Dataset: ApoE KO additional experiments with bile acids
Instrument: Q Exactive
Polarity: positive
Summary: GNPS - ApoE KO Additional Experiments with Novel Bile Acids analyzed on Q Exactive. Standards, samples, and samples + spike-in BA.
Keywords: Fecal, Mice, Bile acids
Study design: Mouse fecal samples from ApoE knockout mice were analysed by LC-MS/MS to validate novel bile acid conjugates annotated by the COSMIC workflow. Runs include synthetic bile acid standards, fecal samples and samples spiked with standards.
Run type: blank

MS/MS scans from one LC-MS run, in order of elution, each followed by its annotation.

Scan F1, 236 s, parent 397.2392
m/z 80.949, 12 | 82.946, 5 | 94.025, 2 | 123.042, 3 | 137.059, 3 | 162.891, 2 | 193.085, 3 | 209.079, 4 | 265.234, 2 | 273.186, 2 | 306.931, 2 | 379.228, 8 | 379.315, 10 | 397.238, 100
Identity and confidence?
Unassigned.

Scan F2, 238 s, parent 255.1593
m/z 57.071, 9 [C4H9+] | 80.949, 3 | 95.086, 5 [C7H11+] | 109.102, 16 [C8H13+] | 135.081, 3 | 137.096, 11 [C9H13O+] | 139.075, 13 [C8H11O2+] | 149.133, 11 [C11H17+] | 151.149, 11 [C11H19+] | 167.143, 7 [C11H19O+ (C3H4O3 lost)] | 191.143, 3 | 193.159, 5 [C13H21O+ (CH2O3 lost)] | 195.138, 100 [C12H19O2+ (C2H4O2 lost)] | 255.158, 14 [C14H23O4+ (precursor)]
What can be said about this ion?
The ion is C14H23O4+. (p = 0.99)

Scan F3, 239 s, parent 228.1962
m/z 55.055, 16 [C4H7+] | 67.055, 27 [C5H7+] | 69.071, 19 [C5H9+] | 81.071, 42 [C6H9+] | 83.086, 43 [C6H11+] | 95.086, 100 [C7H11+] | 97.102, 32 [C7H13+] | 109.102, 66 [C8H13+] | 119.086, 20 [C9H11+] | 133.101, 21 [C10H13+ (C3H13NO2 lost)] | 151.148, 13 [C11H19+ (C2H7NO2 lost)] | 175.148, 81 [C13H19+ (2 H2O + NH3 lost)] | 193.159, 35 [C13H21O+ (H2O + NH3 lost)] | 228.196, 18 [C13H26NO2+ (precursor)]
Best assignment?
The ion is C13H26NO2+. (p = 1.00)

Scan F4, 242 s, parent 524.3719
m/z 60.082, 4 | 64.978, 2 | 80.949, 7 | 86.097, 15 [C5H12N+] | 104.108, 82 [C5H14NO+] | 125.001, 4 [C2H6O4P+] | 184.074, 100 [C5H15NO4P+] | 262.922, 3 | 309.792, 7 | 309.830, 4 | 434.282, 2 | 454.905, 2 | 506.362, 4 [C26H53NO6P+ (H2O lost)] | 524.373, 12 [C26H55NO7P+ (precursor)]
Best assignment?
[M+H]+ of LPC 18:0, C26H54NO7P (rule-based lipid annotation). Branching and the place of the chain on the backbone are not determined.

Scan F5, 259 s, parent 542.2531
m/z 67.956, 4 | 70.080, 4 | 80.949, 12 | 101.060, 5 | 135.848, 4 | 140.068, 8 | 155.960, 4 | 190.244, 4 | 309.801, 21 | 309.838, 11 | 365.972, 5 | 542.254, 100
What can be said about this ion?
No confident match or formula.

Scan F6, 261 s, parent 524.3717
m/z 60.082, 5 [C3H10N+] | 64.978, 2 | 80.948, 3 | 86.097, 18 [C5H12N+] | 104.108, 78 [C5H14NO+] | 125.000, 5 [C2H6O4P+] | 163.016, 1 | 184.074, 100 [C5H15NO4P+] | 309.795, 3 | 309.833, 2 | 506.361, 4 [C26H53NO6P+ (H2O lost)] | 524.371, 14 [C26H55NO7P+ (precursor)]
Which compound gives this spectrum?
Lipid: LPC 18:0 (C26H54NO7P, [M+H]+).

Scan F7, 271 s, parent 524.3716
m/z 60.082, 5 [C3H10N+] | 71.074, 1 | 80.949, 2 | 86.097, 17 [C5H12N+] | 104.108, 86 [C5H14NO+] | 125.000, 6 [C2H6O4P+] | 184.074, 100 [C5H15NO4P+] | 258.110, 1 | 262.924, 2 | 341.304, 2 | 506.364, 6 | 524.371, 14 [C26H55NO7P+ (precursor)]
Best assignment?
lysophosphatidylcholine; LPC 18:0; C26H54NO7P; [M+H]+. The spectrum gives chain length, not branching or attachment site.

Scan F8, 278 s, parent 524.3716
m/z 60.082, 5 [C3H10N+] | 64.978, 1 | 80.949, 3 | 86.097, 18 [C5H12N+] | 104.108, 81 [C5H14NO+] | 125.000, 5 [C2H6O4P+] | 184.074, 100 [C5H15NO4P+] | 258.110, 1 | 262.922, 1 | 341.305, 1 | 506.360, 5 [C26H53NO6P+ (H2O lost)] | 524.372, 14 [C26H55NO7P+ (precursor)]
Best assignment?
Level 3: LPC 18:0 | C26H54NO7P | [M+H]+. Branching and the place of the chain on the backbone are not determined.

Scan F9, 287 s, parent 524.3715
m/z 60.082, 5 [C3H10N+] | 80.949, 2 | 86.097, 16 [C5H12N+] | 104.108, 80 [C5H14NO+] | 125.000, 5 [C2H6O4P+] | 184.074, 100 [C5H15NO4P+] | 258.111, 1 | 341.305, 2 | 506.360, 5 [C26H53NO6P+ (H2O lost)] | 524.372, 12 [C26H55NO7P+ (precursor)]
What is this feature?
Fragments are those of a lysophosphatidylcholine. Mass fits LPC 18:0, C26H54NO7P, as [M+H]+. Branching and the place of the chain on the backbone are not determined.

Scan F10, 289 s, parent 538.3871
m/z 60.082, 2 | 80.949, 2 | 86.097, 13 [C5H12N+] | 104.108, 39 [C5H14NO+] | 125.000, 4 [C2H6O4P+] | 148.004, 3 | 184.074, 100 [C5H15NO4P+] | 395.254, 1 | 520.374, 3 | 538.389, 6 [C27H57NO7P+ (precursor)]
Best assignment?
Level 3: LPC 19:0 | C27H56NO7P | [M+H]+. The spectrum gives chain length, not branching or attachment site.

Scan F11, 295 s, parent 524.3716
m/z 60.082, 4 [C3H10N+] | 86.097, 18 [C5H12N+] | 104.108, 74 [C5H14NO+] | 125.000, 6 [C2H6O4P+] | 184.074, 100 [C5H15NO4P+] | 185.077, 2 | 341.306, 1 | 506.361, 5 [C26H53NO6P+ (H2O lost)] | 524.371, 13 [C26H55NO7P+ (precursor)]
What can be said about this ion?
Lipid: LPC 18:0 (C26H54NO7P, [M+H]+). The spectrum gives chain length, not branching or attachment site.

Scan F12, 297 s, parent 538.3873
m/z 60.082, 5 [C3H10N+] | 86.097, 17 [C5H12N+] | 104.108, 83 [C5H14NO+] | 125.000, 6 [C2H6O4P+] | 184.074, 100 [C5H15NO4P+] | 258.110, 1 | 355.321, 2 | 520.377, 4 [C27H55NO6P+ (H2O lost)] | 538.388, 13 [C27H57NO7P+ (precursor)]
What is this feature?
Level 3: LPC 19:0 | C27H56NO7P | [M+H]+. The spectrum gives chain length, not branching or attachment site.

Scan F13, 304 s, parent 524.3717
m/z 60.082, 4 [C3H10N+] | 86.097, 15 [C5H12N+] | 104.108, 57 [C5H14NO+] | 125.000, 5 [C2H6O4P+] | 184.074, 100 [C5H15NO4P+] | 341.305, 2 | 506.360, 3 | 524.372, 9 [C26H55NO7P+ (precursor)]
Best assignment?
[M+H]+ of LPC 18:0, C26H54NO7P (rule-based lipid annotation). Branching and the place of the chain on the backbone are not determined.

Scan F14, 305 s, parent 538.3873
m/z 60.082, 5 [C3H10N+] | 86.097, 18 [C5H12N+] | 104.107, 92 [C5H14NO+] | 125.000, 6 [C2H6O4P+] | 184.074, 100 [C5H15NO4P+] | 355.322, 2 | 520.377, 5 [C27H55NO6P+ (H2O lost)] | 538.387, 15 [C27H57NO7P+ (precursor)]
What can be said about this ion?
lysophosphatidylcholine; LPC 19:0; C27H56NO7P; [M+H]+.

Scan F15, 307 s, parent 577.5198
m/z 57.071, 73 [C4H9+] | 67.055, 51 [C5H7+] | 69.071, 60 [C5H9+] | 71.086, 61 [C5H11+] | 81.071, 73 [C6H9+] | 83.086, 66 [C6H11+] | 85.102, 44 [C6H13+] | 93.070, 21 [C7H9+] | 95.086, 98 [C7H11+] | 97.102, 46 [C7H13+] | 109.102, 57 [C8H13+] | 121.102, 34 [C9H13+] | 123.118, 20 [C9H15+] | 577.520, 100 [C37H69O4+ (precursor)]
Best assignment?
Best ion formula, uncertain: C37H69O4+.

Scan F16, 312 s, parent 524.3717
m/z 60.082, 4 | 86.097, 13 [C5H12N+] | 104.107, 42 [C5H14NO+] | 125.000, 5 [C2H6O4P+] | 184.074, 100 [C5H15NO4P+] | 341.306, 1 | 506.361, 3 | 524.372, 6 [C26H55NO7P+ (precursor)]
Best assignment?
Lipid: LPC 18:0 (C26H54NO7P, [M+H]+).

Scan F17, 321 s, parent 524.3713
m/z 60.082, 5 [C3H10N+] | 86.097, 19 [C5H12N+] | 104.107, 86 [C5H14NO+] | 125.000, 6 [C2H6O4P+] | 184.074, 100 [C5H15NO4P+] | 258.110, 1 | 341.305, 2 | 506.361, 5 [C26H53NO6P+ (H2O lost)] | 524.372, 12 [C26H55NO7P+ (precursor)]
What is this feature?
LPC 18:0, C26H54NO7P, [M+H]+; lysophosphatidylcholine by its class-specific fragments. Branching and the place of the chain on the backbone are not determined.

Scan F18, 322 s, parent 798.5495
m/z 60.045, 8 [C2H6NO+] | 67.055, 9 [C5H7+] | 69.071, 6 [C5H9+] | 81.071, 12 [C6H9+] | 83.086, 7 [C6H11+] | 84.045, 6 [C4H6NO+] | 95.086, 12 [C7H11+] | 109.102, 6 [C8H13+] | 266.284, 8 [C18H36N+] | 284.295, 6 [C18H38NO+] | 308.295, 13 [C20H38NO+] | 326.306, 22 [C20H40NO2+] | 520.510, 7 [C34H66NO2+] | 538.520, 100 [C34H68NO3+]
What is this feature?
C40H81NO12P+; most likely C40H80NO12P as [M+H]+. No structure assigned. (p = 0.98)

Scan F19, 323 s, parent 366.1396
m/z 60.045, 25 [C2H6NO+] | 84.045, 10 [C4H6NO+] | 85.029, 10 [C4H5O2+] | 91.040, 10 [C3H7O3+] | 96.045, 12 [C5H6NO+] | 97.029, 11 [C5H5O2+] | 98.061, 13 [C5H8NO+] | 126.055, 56 [C6H8NO2+] | 138.055, 78 [C7H8NO2+] | 144.066, 82 [C6H10NO3+] | 168.066, 25 [C8H10NO3+] | 186.076, 100 [C8H12NO4+] | 204.087, 62 [C8H14NO5+] | 366.140, 12 [C14H24NO10+ (precursor)]
What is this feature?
The ion is C14H24NO10+. (p = 1.00)

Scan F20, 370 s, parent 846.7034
m/z 60.045, 96 [C2H6NO+] | 86.061, 10 [C4H8NO+] | 95.086, 7 [C7H11+] | 97.102, 8 [C7H13+] | 252.269, 11 [C17H34N+] | 264.269, 53 [C18H34N+] | 265.253, 17 [C18H33O+] | 282.279, 100 [C18H36NO+] | 292.301, 9 [C20H38N+] | 300.290, 30 [C18H38NO2+] | 310.311, 19 [C20H40NO+] | 648.633, 9 | 666.640, 44 [C42H84NO4+] | 684.647, 9
What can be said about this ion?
C48H96NO10+; most likely C48H95NO10 as [M+H]+. No structure assigned. (p = 0.95)

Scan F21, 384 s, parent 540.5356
m/z 57.071, 7 [C4H9+] | 64.978, 30 | 70.066, 6 [C4H8N+] | 71.086, 4 [C5H11+] | 88.076, 18 [C4H10NO+] | 102.092, 15 [C5H12NO+] | 200.953, 41 | 256.264, 95 [C16H34NO+] | 274.275, 5 [C16H36NO2+] | 283.263, 31 [C18H35O2+] | 284.295, 36 [C18H38NO+] | 311.295, 84 [C20H39O2+] | 336.927, 6 | 540.536, 100 [C34H70NO3+ (precursor)]
Identity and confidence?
The ion is C34H70NO3+. (p = 0.99)

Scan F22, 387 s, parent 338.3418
m/z 57.071, 33 [C4H9+] | 69.071, 48 [C5H9+] | 71.086, 29 [C5H11+] | 81.071, 30 [C6H9+] | 83.086, 55 [C6H11+] | 95.086, 35 [C7H11+] | 97.102, 57 [C7H13+] | 109.102, 25 [C8H13+] | 111.117, 26 [C8H15+] | 121.101, 25 [C9H13+] | 135.117, 27 [C10H15+] | 303.305, 31 [C22H39+ (H2O + NH3 lost)] | 321.315, 38 [C22H41O+ (NH3 lost)] | 338.342, 100 [C22H44NO+ (precursor)]
Annotation?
FA 22:1 amide, C22H43NO, [M+H]+ (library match). The chain is known only by its carbons and double bonds.

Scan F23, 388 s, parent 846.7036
m/z 60.045, 94 [C2H6NO+] | 69.071, 7 [C5H9+] | 81.071, 7 [C6H9+] | 86.061, 11 [C4H8NO+] | 121.102, 6 [C9H13+] | 252.269, 13 [C17H34N+] | 264.269, 51 [C18H34N+] | 265.252, 13 [C18H33O+] | 282.280, 100 [C18H36NO+] | 300.290, 30 [C18H38NO2+] | 310.310, 14 [C20H40NO+] | 648.627, 7 | 666.641, 38 [C42H84NO4+] | 684.649, 9
Annotation?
C48H96NO10+; most likely C48H95NO10 as [M+H]+. No structure assigned. (p = 0.95)

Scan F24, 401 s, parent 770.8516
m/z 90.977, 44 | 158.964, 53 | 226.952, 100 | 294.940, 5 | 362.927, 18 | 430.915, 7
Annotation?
Unknown.

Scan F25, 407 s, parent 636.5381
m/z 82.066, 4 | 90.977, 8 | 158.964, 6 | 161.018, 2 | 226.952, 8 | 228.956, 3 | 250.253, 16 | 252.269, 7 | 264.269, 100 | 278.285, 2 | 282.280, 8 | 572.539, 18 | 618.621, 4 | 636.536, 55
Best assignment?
Not annotated.

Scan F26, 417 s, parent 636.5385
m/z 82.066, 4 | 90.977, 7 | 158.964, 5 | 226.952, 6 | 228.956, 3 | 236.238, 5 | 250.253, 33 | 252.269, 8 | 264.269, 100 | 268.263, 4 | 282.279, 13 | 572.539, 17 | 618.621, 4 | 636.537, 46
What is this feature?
No annotation.

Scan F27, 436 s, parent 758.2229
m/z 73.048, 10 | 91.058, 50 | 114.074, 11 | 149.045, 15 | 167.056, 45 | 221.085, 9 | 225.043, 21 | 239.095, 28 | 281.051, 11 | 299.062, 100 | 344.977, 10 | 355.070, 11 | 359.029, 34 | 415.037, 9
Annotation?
Not annotated.

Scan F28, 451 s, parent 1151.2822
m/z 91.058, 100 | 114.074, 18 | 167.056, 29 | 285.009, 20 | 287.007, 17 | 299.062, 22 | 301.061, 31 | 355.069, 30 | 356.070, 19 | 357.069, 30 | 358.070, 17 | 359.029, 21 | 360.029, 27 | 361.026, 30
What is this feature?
No annotation.

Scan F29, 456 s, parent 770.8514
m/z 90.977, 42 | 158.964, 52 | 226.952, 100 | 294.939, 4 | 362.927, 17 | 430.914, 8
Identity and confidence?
Not annotated.

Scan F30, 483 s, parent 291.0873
m/z 119.049, 2 [C8H7O+] | 123.044, 49 [C7H7O2+] | 139.039, 100 [C7H7O3+] | 147.044, 18 [C9H7O2+] | 151.039, 2 [C8H7O3+] | 161.060, 4 [C10H9O2+] | 165.055, 18 [C9H9O3+] | 169.050, 4 [C8H9O4+] | 179.070, 3 [C10H11O3+] | 194.104, 1 | 207.065, 8 [C11H11O4+ (C4H4O2 lost)] | 226.924, 4 | 248.902, 1 | 291.086, 7 [C15H15O6+ (precursor)]
What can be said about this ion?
Level 2: epicatechin | C15H14O6 | [M+H]+ | Oc1cc(O)c2c(c1)OC(c1ccc(O)c(O)c1)C(O)C2 The spectrum does not separate it from 3`,4,4`,5,7-Pentahydroxyflavan (Oc1cc(O)c2c(c1)OC(c1ccc(O)c(O)c1)CC2O).

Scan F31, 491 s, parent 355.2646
m/z 81.071, 11 [C6H9+] | 105.070, 8 [C8H9+] | 133.101, 8 [C10H13+] | 145.102, 10 [C11H13+] | 147.118, 11 [C11H15+] | 159.117, 26 [C12H15+] | 161.133, 8 [C12H17+] | 173.133, 9 [C13H17+] | 185.133, 8 [C14H17+] | 213.165, 13 [C16H21+] | 227.180, 8 [C17H23+] | 308.902, 17 | 337.253, 14 [C24H33O+ (H2O lost)] | 355.264, 100 [C24H35O2+ (precursor)]
Annotation?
The ion is C24H35O2+. (p = 0.99)

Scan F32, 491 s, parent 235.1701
m/z 57.071, 17 [C4H9+] | 107.086, 4 [C8H11+] | 115.037, 7 | 133.102, 4 [C10H13+] | 139.039, 4 | 175.113, 4 [C12H15O+ (C3H8O lost)] | 175.149, 4 [C13H19+ (C2H4O2 lost)] | 179.107, 23 [C11H15O2+ (C4H8 lost)] | 188.960, 5 | 189.164, 5 [C14H21+ (CH2O2 lost)] | 193.930, 5 | 211.941, 6 | 217.159, 6 [C15H21O+ (H2O lost)] | 235.170, 100 [C15H23O2+ (precursor)]
Best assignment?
The ion is C15H23O2+. (p = 0.98)

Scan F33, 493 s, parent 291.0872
m/z 84.960, 2 | 119.050, 3 [C8H7O+] | 123.044, 50 [C7H7O2+] | 127.039, 1 [C6H7O3+] | 139.039, 100 [C7H7O3+] | 147.044, 19 [C9H7O2+] | 151.039, 4 [C8H7O3+] | 161.060, 4 [C10H9O2+] | 165.055, 17 [C9H9O3+] | 179.070, 3 [C10H11O3+] | 207.066, 8 [C11H11O4+ (C4H4O2 lost)] | 226.925, 3 | 273.079, 1 | 291.087, 7 [C15H15O6+ (precursor)]
Which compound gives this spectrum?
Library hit: epicatechin; C15H14O6; [M+H]+; Oc1cc(O)c2c(c1)OC(c1ccc(O)c(O)c1)C(O)C2. Could also be 3`,4,4`,5,7-Pentahydroxyflavan (Oc1cc(O)c2c(c1)OC(c1ccc(O)c(O)c1)CC2O).
